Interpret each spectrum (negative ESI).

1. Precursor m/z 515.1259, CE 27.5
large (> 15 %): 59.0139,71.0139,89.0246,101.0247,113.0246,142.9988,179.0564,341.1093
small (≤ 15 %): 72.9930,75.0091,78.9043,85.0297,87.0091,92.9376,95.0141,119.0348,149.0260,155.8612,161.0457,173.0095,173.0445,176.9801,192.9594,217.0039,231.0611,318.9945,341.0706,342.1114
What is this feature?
C18H27O17-; most likely C18H28O17 as [M-H]-. No structure assigned. Confidence 0.93.
Peak assignments: 59.0139 C2H3O2-; 71.0139 C3H3O2-; 72.9930 C2HO3-; 85.0297 C4H5O2-; 87.0091 C3H3O3-; 89.0246 C3H5O3-; 101.0247 C4H5O3-; 113.0246 C5H5O3-; 119.0348 C4H7O4-; 142.9988 C5H3O5-; 161.0457 C6H9O5-; 173.0095 C6H5O6-; 179.0564 C6H11O6-; 341.1093 C12H21O11-

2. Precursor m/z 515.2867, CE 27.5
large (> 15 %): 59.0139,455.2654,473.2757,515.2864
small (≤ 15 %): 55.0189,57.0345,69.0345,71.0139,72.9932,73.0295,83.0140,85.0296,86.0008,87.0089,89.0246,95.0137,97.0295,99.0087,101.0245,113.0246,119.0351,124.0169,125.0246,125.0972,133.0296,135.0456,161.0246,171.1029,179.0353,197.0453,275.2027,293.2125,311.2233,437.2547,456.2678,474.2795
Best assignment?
Composition C26H43O10-; not identified further. Confidence 1.00.
Peak assignments: 55.0189 C3H3O-; 57.0345 C3H5O-; 59.0139 C2H3O2-; 71.0139 C3H3O2-; 72.9932 C2HO3-; 73.0295 C3H5O2-; 83.0140 C4H3O2-; 85.0296 C4H5O2-; 87.0089 C3H3O3-; 89.0246 C3H5O3-; 95.0137 C5H3O2-; 101.0245 C4H5O3-; 113.0246 C5H5O3-; 125.0246 C6H5O3-; 133.0296 C8H5O2-; 135.0456 C8H7O2-; 161.0246 C9H5O3-; 171.1029 C9H15O3-; 275.2027 C18H27O2-; 293.2125 C18H29O3-; 311.2233 C18H31O4-; 455.2654 C24H39O8- (C2H4O2 lost); 473.2757 C24H41O9- (C2H2O lost); 515.2864 C26H43O10- precursor

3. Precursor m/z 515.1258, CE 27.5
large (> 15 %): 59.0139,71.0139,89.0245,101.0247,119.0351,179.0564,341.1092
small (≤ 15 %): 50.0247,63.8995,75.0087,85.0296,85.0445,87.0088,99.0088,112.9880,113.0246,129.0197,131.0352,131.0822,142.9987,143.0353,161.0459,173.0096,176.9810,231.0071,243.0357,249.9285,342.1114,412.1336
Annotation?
Composition C18H27O17-; not identified further. Confidence 0.97.
Peak assignments: 59.0139 C2H3O2-; 71.0139 C3H3O2-; 75.0087 C2H3O3-; 85.0296 C4H5O2-; 87.0088 C3H3O3-; 89.0245 C3H5O3-; 101.0247 C4H5O3-; 112.9880 C4HO4-; 113.0246 C5H5O3-; 119.0351 C4H7O4-; 142.9987 C5H3O5-; 143.0353 C6H7O4-; 161.0459 C6H9O5-; 173.0096 C6H5O6-; 179.0564 C6H11O6-; 341.1092 C12H21O11-

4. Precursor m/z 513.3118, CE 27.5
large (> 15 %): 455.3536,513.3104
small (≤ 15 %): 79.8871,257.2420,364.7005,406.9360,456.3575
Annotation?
No confident match or formula.

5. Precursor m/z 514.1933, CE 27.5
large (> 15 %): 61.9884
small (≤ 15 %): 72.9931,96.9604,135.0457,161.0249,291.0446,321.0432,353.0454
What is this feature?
Unassigned.
